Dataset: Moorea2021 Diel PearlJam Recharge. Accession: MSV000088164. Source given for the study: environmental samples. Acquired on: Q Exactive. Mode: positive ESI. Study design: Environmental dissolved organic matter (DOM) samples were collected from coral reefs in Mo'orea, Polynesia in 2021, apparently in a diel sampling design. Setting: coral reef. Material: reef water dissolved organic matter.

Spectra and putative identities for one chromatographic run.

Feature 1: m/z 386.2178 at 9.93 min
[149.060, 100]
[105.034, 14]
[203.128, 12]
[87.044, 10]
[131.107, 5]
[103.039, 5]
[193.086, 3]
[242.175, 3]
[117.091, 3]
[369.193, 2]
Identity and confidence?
C19H32NO7+; most likely C19H28O7 as [M+NH4]+. No structure assigned. Class: Benzene and substituted derivatives. Estimated probability 1.00.
Annotated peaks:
- 87.044 C4H7O2+
- 103.039 C4H7O3+
- 105.034 C7H5O+
- 131.107 C7H15O2+
- 149.060 C9H9O2+
- 203.128 C10H19O4+

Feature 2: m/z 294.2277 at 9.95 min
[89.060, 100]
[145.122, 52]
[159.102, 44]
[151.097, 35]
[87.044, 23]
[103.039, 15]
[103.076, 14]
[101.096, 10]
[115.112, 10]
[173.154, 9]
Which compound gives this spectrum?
C14H32NO5+; most likely C14H28O5 as [M+NH4]+. No structure assigned. Estimated probability 0.97.
Chance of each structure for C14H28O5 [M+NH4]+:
- butyl 2-[2-(2-butoxyethoxy)ethoxy]acetate, CCCCOCCOCCOCC(=O)OCCCC: 6%
- 1-[2-[2-[2-(2-ethenoxyethoxy)ethoxy]ethoxy]ethoxy]butane, C=COCCOCCOCCOCCOCCCC: 5%
- something else: 89%
Annotated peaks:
- 87.044 C4H7O2+
- 89.060 C4H9O2+
- 101.096 C6H13O+
- 103.039 C4H7O3+
- 103.076 C5H11O2+
- 115.112 C7H15O+
- 145.122 C8H17O2+
- 151.097 C6H15O4+
- 159.102 C8H15O3+
- 173.154 C10H21O2+

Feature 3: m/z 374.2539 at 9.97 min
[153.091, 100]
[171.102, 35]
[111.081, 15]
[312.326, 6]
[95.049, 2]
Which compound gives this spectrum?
C19H36NO6+; most likely C19H32O6 as [M+NH4]+. No structure assigned. Estimated probability 0.92.
Annotated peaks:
- 111.081 C7H11O+
- 153.091 C9H13O2+
- 171.102 C9H15O3+

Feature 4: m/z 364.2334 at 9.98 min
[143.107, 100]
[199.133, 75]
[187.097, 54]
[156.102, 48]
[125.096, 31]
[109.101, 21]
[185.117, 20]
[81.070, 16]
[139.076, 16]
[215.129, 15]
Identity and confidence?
Ion formula C17H34NO7+; adduct and structure open. Estimated probability 0.99.
Annotated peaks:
- 81.070 C6H9+
- 109.101 C8H13+
- 125.096 C8H13O+
- 139.076 C8H11O2+
- 143.107 C8H15O2+
- 156.102 C8H14NO2+
- 185.117 C10H17O3+
- 187.097 C9H15O4+
- 199.133 C11H19O3+
- 215.129 C11H19O4+

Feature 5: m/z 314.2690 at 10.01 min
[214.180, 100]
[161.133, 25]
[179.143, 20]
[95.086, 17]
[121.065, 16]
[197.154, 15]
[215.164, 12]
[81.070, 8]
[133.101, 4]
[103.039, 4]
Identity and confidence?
Ion formula C18H36NO3+; adduct and structure open. Estimated probability 0.91.
Annotated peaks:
- 81.070 C6H9+
- 95.086 C7H11+
- 103.039 C4H7O3+
- 121.065 C8H9O+
- 133.101 C10H13+
- 161.133 C12H17+
- 197.154 C12H21O2+
- 214.180 C12H24NO2+
- 215.164 C12H23O3+ (C6H13N lost)

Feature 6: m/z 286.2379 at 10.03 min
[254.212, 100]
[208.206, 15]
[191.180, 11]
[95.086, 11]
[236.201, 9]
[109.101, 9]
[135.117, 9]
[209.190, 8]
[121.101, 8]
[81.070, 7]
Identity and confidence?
C16H32NO3+; most likely C16H31NO3 as [M+H]+. No structure assigned. Estimated probability 0.99.
Annotated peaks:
- 81.070 C6H9+
- 95.086 C7H11+
- 109.101 C8H13+
- 121.101 C9H13+
- 135.117 C10H15+
- 191.180 C14H23+ (C2H9NO3 lost)
- 208.206 C14H26N+ (C2H6O3 lost)
- 209.190 C14H25O+ (C2H7NO2 lost)
- 236.201 C15H26NO+ (CH6O2 lost)
- 254.212 C15H28NO2+ (CH4O lost)

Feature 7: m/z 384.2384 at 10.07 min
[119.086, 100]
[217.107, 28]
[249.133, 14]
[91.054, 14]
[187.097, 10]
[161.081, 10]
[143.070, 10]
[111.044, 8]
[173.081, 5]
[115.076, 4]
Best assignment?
Ion formula C20H34NO6+; adduct and structure open. Class: Benzene and substituted derivatives. Estimated probability 0.99.
Annotated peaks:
- 91.054 C7H7+
- 111.044 C6H7O2+
- 115.076 C6H11O2+
- 119.086 C9H11+
- 143.070 C7H11O3+
- 161.081 C7H13O4+
- 173.081 C8H13O4+
- 187.097 C9H15O4+
- 217.107 C10H17O5+
- 249.133 C11H21O6+

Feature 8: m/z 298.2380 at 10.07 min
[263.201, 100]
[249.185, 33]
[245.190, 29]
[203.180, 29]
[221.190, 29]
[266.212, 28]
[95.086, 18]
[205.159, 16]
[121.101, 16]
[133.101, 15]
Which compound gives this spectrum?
Ion formula C17H32NO3+; adduct and structure open. Estimated probability 1.00.
Annotated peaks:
- 95.086 C7H11+
- 121.101 C9H13+
- 133.101 C10H13+
- 203.180 C15H23+ (C2H9NO3 lost)
- 205.159 C14H21O+ (C3H11NO2 lost)
- 221.190 C15H25O+ (C2H7NO2 lost)
- 245.190 C17H25O+ (2 H2O + NH3 lost)
- 249.185 C16H25O2+ (CH7NO lost)
- 263.201 C17H27O2+ (H2O + NH3 lost)
- 266.212 C16H28NO2+ (CH4O lost)

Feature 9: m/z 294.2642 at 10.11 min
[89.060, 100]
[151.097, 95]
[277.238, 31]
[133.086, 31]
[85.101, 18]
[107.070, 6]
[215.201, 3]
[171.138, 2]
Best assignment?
C15H36NO4+; most likely C15H32O4 as [M+NH4]+. No structure assigned. Estimated probability 0.99.
Chance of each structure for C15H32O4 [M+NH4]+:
- 2-[2-(2-nonoxyethoxy)ethoxy]ethanol, CCCCCCCCCOCCOCCOCCO: 45%
- 2-[2-[2-(7-methyloctoxy)ethoxy]ethoxy]ethanol, CC(C)CCCCCCOCCOCCOCCO: 4%
- something else: 51%
Annotated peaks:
- 85.101 C6H13+
- 107.070 C4H11O3+
- 151.097 C6H15O4+
- 277.238 C15H33O4+ (NH3 lost)

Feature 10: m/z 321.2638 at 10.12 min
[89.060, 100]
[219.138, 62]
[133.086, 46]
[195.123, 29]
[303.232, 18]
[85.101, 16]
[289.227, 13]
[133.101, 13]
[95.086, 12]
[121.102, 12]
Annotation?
C17H37O5+; most likely C17H36O5 as [M+H]+. No structure assigned. Estimated probability 0.96.
Chance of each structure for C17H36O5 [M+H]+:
- 2-[2-[2-(2-nonoxyethoxy)ethoxy]ethoxy]ethanol, CCCCCCCCCOCCOCCOCCOCCO: 19%
- something else: 81%
Annotated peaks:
- 85.101 C6H13+
- 95.086 C7H11+
- 121.102 C9H13+
- 133.101 C10H13+
- 195.123 C8H19O5+

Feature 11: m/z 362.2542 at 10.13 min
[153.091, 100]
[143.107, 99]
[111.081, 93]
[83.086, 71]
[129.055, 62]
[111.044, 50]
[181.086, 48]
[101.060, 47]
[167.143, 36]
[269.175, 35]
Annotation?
C18H36NO6+; most likely C18H32O6 as [M+NH4]+. No structure assigned. Estimated probability 0.97.
Annotated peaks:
- 83.086 C6H11+
- 101.060 C5H9O2+
- 111.044 C6H7O2+
- 111.081 C7H11O+
- 129.055 C6H9O3+
- 143.107 C8H15O2+
- 153.091 C9H13O2+
- 167.143 C11H19O+
- 181.086 C10H13O3+
- 269.175 C15H25O4+ (C3H11NO2 lost)

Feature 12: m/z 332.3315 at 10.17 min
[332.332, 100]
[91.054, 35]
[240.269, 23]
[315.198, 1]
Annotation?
Ion formula C23H42N+; adduct and structure open. Class: Benzene and substituted derivatives. Estimated probability 1.00.
Annotated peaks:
- 91.054 C7H7+
- 240.269 C16H34N+ (C7H8 lost)
- 332.332 precursor

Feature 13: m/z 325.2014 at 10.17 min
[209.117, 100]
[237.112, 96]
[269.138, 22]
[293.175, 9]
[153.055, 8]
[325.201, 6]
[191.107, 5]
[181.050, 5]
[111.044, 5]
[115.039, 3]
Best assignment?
Tentative composition C18H29O5+. Estimated probability 0.84.
Annotated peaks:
- 111.044 C6H7O2+
- 153.055 C8H9O3+
- 181.050 C9H9O4+
- 191.107 C12H15O2+
- 209.117 C12H17O3+
- 237.112 C13H17O4+ (C5H12O lost)
- 269.138 C14H21O5+ (C4H8 lost)
- 293.175 C17H25O4+ (CH4O lost)
- 325.201 precursor

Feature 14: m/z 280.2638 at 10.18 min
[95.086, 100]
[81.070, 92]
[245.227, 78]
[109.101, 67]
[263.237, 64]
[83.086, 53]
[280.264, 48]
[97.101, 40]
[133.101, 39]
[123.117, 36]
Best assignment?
Ion formula C18H34NO+; adduct and structure open. Class: Fatty Acyls. Estimated probability 0.99.
Annotated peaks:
- 81.070 C6H9+
- 83.086 C6H11+
- 95.086 C7H11+
- 97.101 C7H13+
- 109.101 C8H13+
- 123.117 C9H15+
- 133.101 C10H13+
- 245.227 C18H29+ (H2O + NH3 lost)
- 263.237 C18H31O+ (NH3 lost)
- 280.264 precursor

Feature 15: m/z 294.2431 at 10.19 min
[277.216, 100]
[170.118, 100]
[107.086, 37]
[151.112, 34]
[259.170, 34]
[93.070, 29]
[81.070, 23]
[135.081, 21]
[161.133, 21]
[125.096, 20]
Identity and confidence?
Ion formula C18H32NO2+; adduct and structure open. Estimated probability 0.98.
Annotated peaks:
- 81.070 C6H9+
- 93.070 C7H9+
- 107.086 C8H11+
- 125.096 C8H13O+
- 135.081 C9H11O+
- 151.112 C10H15O+
- 161.133 C12H17+
- 170.118 C9H16NO2+
- 277.216 C18H29O2+ (NH3 lost)

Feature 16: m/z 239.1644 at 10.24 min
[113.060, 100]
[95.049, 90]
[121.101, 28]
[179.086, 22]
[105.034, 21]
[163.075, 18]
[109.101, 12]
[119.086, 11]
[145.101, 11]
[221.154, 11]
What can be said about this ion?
Ion formula C14H23O3+; adduct and structure open. Estimated probability 1.00.
Annotated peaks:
- 95.049 C6H7O+
- 105.034 C7H5O+
- 109.101 C8H13+
- 113.060 C6H9O2+
- 119.086 C9H11+
- 121.101 C9H13+
- 145.101 C11H13+ (C3H10O3 lost)
- 221.154 C14H21O2+ (H2O lost)

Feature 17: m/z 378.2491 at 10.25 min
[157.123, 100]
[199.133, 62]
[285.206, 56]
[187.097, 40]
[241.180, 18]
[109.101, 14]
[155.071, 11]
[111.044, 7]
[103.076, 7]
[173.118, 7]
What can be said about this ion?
C18H36NO7+; most likely C18H32O7 as [M+NH4]+. No structure assigned. Class: Fatty Acyls. Estimated probability 0.99.
Annotated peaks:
- 103.076 C5H11O2+
- 109.101 C8H13+
- 111.044 C6H7O2+
- 155.071 C8H11O3+
- 157.123 C9H17O2+
- 173.118 C9H17O3+
- 187.097 C9H15O4+
- 199.133 C11H19O3+
- 241.180 C14H25O3+
- 285.206 C16H29O4+ (C2H7NO3 lost)

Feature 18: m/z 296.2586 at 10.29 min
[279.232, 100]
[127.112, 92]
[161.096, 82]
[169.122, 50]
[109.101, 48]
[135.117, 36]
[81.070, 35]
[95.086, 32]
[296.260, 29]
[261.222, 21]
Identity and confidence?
Ion formula C18H34NO2+; adduct and structure open. Estimated probability 1.00.
Annotated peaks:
- 81.070 C6H9+
- 95.086 C7H11+
- 109.101 C8H13+
- 127.112 C8H15O+
- 135.117 C10H15+
- 161.096 C11H13O+
- 169.122 C10H17O2+
- 261.222 C18H29O+ (H2O + NH3 lost)
- 279.232 C18H31O2+ (NH3 lost)
- 296.260 precursor

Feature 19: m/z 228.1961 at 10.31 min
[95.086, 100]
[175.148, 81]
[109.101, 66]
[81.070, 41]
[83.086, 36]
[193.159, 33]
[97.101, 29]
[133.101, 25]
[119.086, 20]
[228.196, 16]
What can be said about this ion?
Ion formula C13H26NO2+; adduct and structure open. Class: Fatty Acyls. Estimated probability 1.00.
Annotated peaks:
- 81.070 C6H9+
- 83.086 C6H11+
- 95.086 C7H11+
- 97.101 C7H13+
- 109.101 C8H13+
- 119.086 C9H11+
- 133.101 C10H13+ (C3H13NO2 lost)
- 175.148 C13H19+ (2 H2O + NH3 lost)
- 193.159 C13H21O+ (H2O + NH3 lost)
- 228.196 precursor

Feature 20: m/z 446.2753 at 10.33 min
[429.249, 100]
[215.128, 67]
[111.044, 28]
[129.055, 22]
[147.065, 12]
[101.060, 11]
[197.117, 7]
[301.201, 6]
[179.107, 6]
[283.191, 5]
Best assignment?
Ion formula C22H40NO8+; adduct and structure open. Estimated probability 1.00.
Annotated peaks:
- 101.060 C5H9O2+
- 111.044 C6H7O2+
- 129.055 C6H9O3+
- 147.065 C6H11O4+
- 179.107 C11H15O2+
- 197.117 C11H17O3+
- 215.128 C11H19O4+
- 283.191 C16H27O4+
- 301.201 C16H29O5+
- 429.249 C22H37O8+ (NH3 lost)

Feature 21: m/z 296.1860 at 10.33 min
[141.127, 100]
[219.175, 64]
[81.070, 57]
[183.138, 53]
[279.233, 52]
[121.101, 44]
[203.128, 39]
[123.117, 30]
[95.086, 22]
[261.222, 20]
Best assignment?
Ion formula C16H26NO4+; adduct and structure open. Estimated probability 0.98.
Chance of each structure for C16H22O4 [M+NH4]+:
- 10-oxo-10-phenoxydecanoic acid, O=C(O)CCCCCCCCC(=O)Oc1ccccc1: 27%
- bis(prop-1-ynyl) decanedioate, CC#COC(=O)CCCCCCCCC(=O)OC#CC: 6%
- something else: 67%
Annotated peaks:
- 81.070 C6H9+
- 95.086 C7H11+
- 121.101 C9H13+
- 123.117 C9H15+
- 141.127 C9H17O+
- 183.138 C11H19O2+
- 203.128 C10H19O4+ (C6H7N lost)
- 219.175 C15H23O+ (CH3NO3 lost)

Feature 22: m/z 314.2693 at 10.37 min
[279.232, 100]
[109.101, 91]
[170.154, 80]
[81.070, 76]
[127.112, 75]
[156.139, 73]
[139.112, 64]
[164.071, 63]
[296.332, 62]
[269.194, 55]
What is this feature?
Ion formula C18H36NO3+; adduct and structure open. Estimated probability 1.00.
Annotated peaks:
- 81.070 C6H9+
- 109.101 C8H13+
- 127.112 C8H15O+
- 139.112 C9H15O+
- 156.139 C9H18NO+
- 170.154 C10H20NO+
- 279.232 C18H31O2+ (H2O + NH3 lost)

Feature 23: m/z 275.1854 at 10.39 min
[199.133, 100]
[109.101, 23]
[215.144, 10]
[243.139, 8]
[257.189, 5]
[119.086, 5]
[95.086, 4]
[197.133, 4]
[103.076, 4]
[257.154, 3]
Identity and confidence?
C14H27O5+; most likely C14H26O5 as [M+H]+. No structure assigned. Class: Fatty Acyls. Estimated probability 0.92.
Annotated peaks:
- 95.086 C7H11+
- 109.101 C8H13+
- 119.086 C9H11+
- 199.133 C11H19O3+ (C3H8O2 lost)

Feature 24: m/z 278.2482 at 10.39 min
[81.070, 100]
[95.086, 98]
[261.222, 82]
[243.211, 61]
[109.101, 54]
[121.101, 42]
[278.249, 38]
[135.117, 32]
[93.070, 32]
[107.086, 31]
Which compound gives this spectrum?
Ion formula C18H32NO+; adduct and structure open. Estimated probability 0.96.
Annotated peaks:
- 81.070 C6H9+
- 93.070 C7H9+
- 95.086 C7H11+
- 107.086 C8H11+
- 109.101 C8H13+
- 121.101 C9H13+
- 135.117 C10H15+
- 243.211 C18H27+ (H2O + NH3 lost)
- 261.222 C18H29O+ (NH3 lost)
- 278.249 precursor

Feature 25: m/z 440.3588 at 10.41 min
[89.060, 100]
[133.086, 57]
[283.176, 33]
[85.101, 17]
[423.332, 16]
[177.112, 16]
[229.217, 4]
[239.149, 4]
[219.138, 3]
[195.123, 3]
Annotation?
C22H50NO7+; most likely C22H46O7 as [M+NH4]+. No structure assigned. Estimated probability 0.99.
Chance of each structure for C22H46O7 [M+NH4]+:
- CCCCCCCCCCOCCOCCOCCOCCOCCOCCO: 45%
- CC(C)CCCCCCCOCCOCCOCCOCCOCCOCCO: 6%
- something else: 49%
Annotated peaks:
- 85.101 C6H13+
- 89.060 C4H9O2+
- 133.086 C6H13O3+
- 177.112 C8H17O4+
- 229.217 C14H29O2+
- 283.176 C12H27O7+
- 423.332 C22H47O7+ (NH3 lost)

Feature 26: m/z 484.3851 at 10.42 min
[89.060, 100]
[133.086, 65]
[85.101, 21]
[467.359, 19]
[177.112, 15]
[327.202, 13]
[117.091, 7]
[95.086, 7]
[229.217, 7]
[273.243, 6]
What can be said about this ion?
C24H54NO8+; most likely C24H50O8 as [M+NH4]+. No structure assigned. Class: Organooxygen compounds. Estimated probability 0.99.
Chance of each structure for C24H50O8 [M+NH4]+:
- CCCCCCCCCCOCCOCCOCCOCCOCCOCCOCCO: 50%
- something else: 50%
Annotated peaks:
- 85.101 C6H13+
- 89.060 C4H9O2+
- 95.086 C7H11+
- 117.091 C6H13O2+
- 133.086 C6H13O3+
- 177.112 C8H17O4+
- 229.217 C14H29O2+
- 327.202 C14H31O8+
- 467.359 C24H51O8+ (NH3 lost)

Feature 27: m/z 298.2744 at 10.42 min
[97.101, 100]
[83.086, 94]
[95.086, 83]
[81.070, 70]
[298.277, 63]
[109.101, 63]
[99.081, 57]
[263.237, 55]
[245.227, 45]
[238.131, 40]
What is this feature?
Unassigned.

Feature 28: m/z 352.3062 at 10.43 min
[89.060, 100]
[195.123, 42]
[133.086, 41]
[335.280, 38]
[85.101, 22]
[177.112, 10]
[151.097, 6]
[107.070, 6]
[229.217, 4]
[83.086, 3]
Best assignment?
C18H42NO5+; most likely C18H38O5 as [M+NH4]+. No structure assigned. Class: Organooxygen compounds. Estimated probability 0.99.
Chance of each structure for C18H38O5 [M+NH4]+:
- 2-[2-[2-(2-decoxyethoxy)ethoxy]ethoxy]ethanol, CCCCCCCCCCOCCOCCOCCOCCO: 37%
- 2-[2-[2-[2-(8-methylnonoxy)ethoxy]ethoxy]ethoxy]ethanol, CC(C)CCCCCCCOCCOCCOCCOCCO: 5%
- something else: 58%
Annotated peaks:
- 85.101 C6H13+
- 107.070 C4H11O3+
- 151.097 C6H15O4+
- 195.123 C8H19O5+
- 335.280 C18H39O5+ (NH3 lost)

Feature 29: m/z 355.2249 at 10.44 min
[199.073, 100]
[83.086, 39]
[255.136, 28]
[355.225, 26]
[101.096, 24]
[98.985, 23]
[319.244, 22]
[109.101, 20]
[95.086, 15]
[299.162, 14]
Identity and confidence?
C16H36O6P+; most likely C16H35O6P as [M+H]+. No structure assigned. Class: Organic phosphoric acids and derivatives. Estimated probability 0.94.
Chance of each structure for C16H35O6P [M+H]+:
- CCCCOCCOP(=O)(OCCCC)OCCOCCCC (in silico): 22%
- something else: 78%
Annotated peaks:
- 83.086 C6H11+
- 95.086 C7H11+
- 98.985 H4O4P+
- 101.096 C6H13O+
- 109.101 C8H13+
- 199.073 C6H16O5P+
- 255.136 C10H24O5P+
- 299.162 C12H28O6P+ (C4H8 lost)
- 355.225 precursor

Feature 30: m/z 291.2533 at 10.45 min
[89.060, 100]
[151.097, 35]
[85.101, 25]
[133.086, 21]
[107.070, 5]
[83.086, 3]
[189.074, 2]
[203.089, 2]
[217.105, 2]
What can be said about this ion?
Ion formula C16H35O4+; adduct and structure open. Class: Organooxygen compounds. Estimated probability 1.00.
Annotated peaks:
- 85.101 C6H13+
- 107.070 C4H11O3+
- 151.097 C6H15O4+

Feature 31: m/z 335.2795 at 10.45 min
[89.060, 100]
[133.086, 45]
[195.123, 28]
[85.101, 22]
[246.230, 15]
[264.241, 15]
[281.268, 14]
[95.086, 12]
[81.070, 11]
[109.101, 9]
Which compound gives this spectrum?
C18H39O5+; most likely C18H38O5 as [M+H]+. No structure assigned. Class: Organooxygen compounds. Estimated probability 0.96.
Chance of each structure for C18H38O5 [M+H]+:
- 2-[2-[2-(2-decoxyethoxy)ethoxy]ethoxy]ethanol, CCCCCCCCCCOCCOCCOCCOCCO: 30%
- 2-[2-[2-[2-(3-methylnonoxy)ethoxy]ethoxy]ethoxy]ethanol, CCCCCCC(C)CCOCCOCCOCCOCCO: 7%
- 2-[2-[2-[2-(8-methylnonoxy)ethoxy]ethoxy]ethoxy]ethanol, CC(C)CCCCCCCOCCOCCOCCOCCO: 6%
- 2-[2-[2-[2-(7-methylnonoxy)ethoxy]ethoxy]ethoxy]ethanol, CCC(C)CCCCCCOCCOCCOCCOCCO: 3%
- something else: 54%
Annotated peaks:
- 81.070 C6H9+
- 85.101 C6H13+
- 95.086 C7H11+
- 109.101 C8H13+
- 195.123 C8H19O5+

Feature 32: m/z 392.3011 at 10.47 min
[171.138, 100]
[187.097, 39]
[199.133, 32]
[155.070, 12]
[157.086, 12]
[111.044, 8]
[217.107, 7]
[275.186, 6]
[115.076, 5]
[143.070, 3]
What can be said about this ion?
C20H42NO6+; most likely C20H38O6 as [M+NH4]+. No structure assigned. Estimated probability 0.96.
Annotated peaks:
- 111.044 C6H7O2+
- 115.076 C6H11O2+
- 155.070 C8H11O3+
- 157.086 C8H13O3+
- 171.138 C10H19O2+
- 187.097 C9H15O4+
- 199.133 C11H19O3+
- 275.186 C14H27O5+

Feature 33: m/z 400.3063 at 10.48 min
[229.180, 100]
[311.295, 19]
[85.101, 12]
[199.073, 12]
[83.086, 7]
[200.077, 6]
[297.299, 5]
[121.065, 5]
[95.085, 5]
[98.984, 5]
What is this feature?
C22H42NO5+; most likely C22H38O5 as [M+NH4]+. No structure assigned. Estimated probability 0.93.
Chance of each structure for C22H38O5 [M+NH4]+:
- Triton X-45(n=4), CC(C)(C)CC(C)(C)c1ccc(OCCOCCOCCOCCO)cc1: 11%
- something else: 89%
Annotated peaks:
- 83.086 C6H11+
- 85.101 C6H13+
- 95.085 C7H11+
- 121.065 C8H9O+
- 229.180 C13H25O3+
- 311.295 C20H39O2+ (C2H3NO3 lost)

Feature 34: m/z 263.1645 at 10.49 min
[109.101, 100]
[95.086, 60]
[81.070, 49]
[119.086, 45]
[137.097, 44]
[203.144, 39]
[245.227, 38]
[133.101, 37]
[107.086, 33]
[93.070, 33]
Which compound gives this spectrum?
Ion formula C16H23O3+; adduct and structure open. Estimated probability 1.00.
Annotated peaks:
- 81.070 C6H9+
- 93.070 C7H9+
- 95.086 C7H11+
- 107.086 C8H11+
- 109.101 C8H13+
- 119.086 C9H11+
- 133.101 C10H13+
- 137.097 C9H13O+
- 203.144 C14H19O+ (C2H4O2 lost)

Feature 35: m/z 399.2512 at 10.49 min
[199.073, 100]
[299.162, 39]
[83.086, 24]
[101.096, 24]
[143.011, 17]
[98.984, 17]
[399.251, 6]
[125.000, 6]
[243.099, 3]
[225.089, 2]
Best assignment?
[M+H]+ of Tri(butoxyethyl)phosphate (C18H39O7P); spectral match. C(COCCCC)OP(=O)(OCCOCCCC)OCCOCCCC. Class: Organic acids and derivatives > Organic phosphoric acids and derivatives.
Annotated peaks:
- 83.086 C6H11+
- 98.984 H4O4P+
- 101.096 C6H13O+ (*CCOCCCC)
- 125.000 C2H6O4P+
- 143.011 C2H8O5P+
- 199.073 C6H16O5P+
- 225.089 C8H18O5P+
- 243.099 C8H20O6P+
- 299.162 C12H28O6P+ (*OP(=O)(OCCOCCCC)OCCOCCCC)
- 399.251 precursor

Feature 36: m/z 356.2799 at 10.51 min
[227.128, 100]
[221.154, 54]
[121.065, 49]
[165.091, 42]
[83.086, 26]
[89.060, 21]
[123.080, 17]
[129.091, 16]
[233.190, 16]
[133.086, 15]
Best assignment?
C20H38NO4+; most likely C20H34O4 as [M+NH4]+. No structure assigned. Class: Benzene and substituted derivatives. Estimated probability 0.92.
Chance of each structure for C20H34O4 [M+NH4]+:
- CC(C)(C)CC(C)(C)c1ccc(OCCOCCOCCO)cc1: 49%
- something else: 51%
Annotated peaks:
- 83.086 C6H11+
- 121.065 C8H9O+
- 123.080 C8H11O+
- 129.091 C7H13O2+
- 165.091 C10H13O2+
- 227.128 C12H19O4+

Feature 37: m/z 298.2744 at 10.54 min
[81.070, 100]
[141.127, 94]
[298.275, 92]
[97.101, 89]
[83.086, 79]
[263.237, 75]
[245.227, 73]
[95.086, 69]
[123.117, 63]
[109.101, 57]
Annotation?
Ion formula C18H36NO2+; adduct and structure open. Class: Fatty Acyls. Estimated probability 1.00.
Annotated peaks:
- 81.070 C6H9+
- 83.086 C6H11+
- 95.086 C7H11+
- 97.101 C7H13+
- 109.101 C8H13+
- 123.117 C9H15+
- 141.127 C9H17O+
- 245.227 C18H29+ (2 H2O + NH3 lost)
- 263.237 C18H31O+ (H2O + NH3 lost)
- 298.275 precursor

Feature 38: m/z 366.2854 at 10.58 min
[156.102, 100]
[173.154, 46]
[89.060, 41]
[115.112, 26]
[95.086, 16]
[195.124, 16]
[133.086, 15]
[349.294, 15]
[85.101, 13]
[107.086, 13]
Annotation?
Ion formula C18H40NO6+; adduct and structure open. Estimated probability 0.96.
Annotated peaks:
- 85.101 C6H13+
- 89.060 C4H9O2+
- 95.086 C7H11+
- 107.086 C8H11+
- 115.112 C7H15O+
- 133.086 C6H13O3+
- 156.102 C8H14NO2+
- 173.154 C10H21O2+
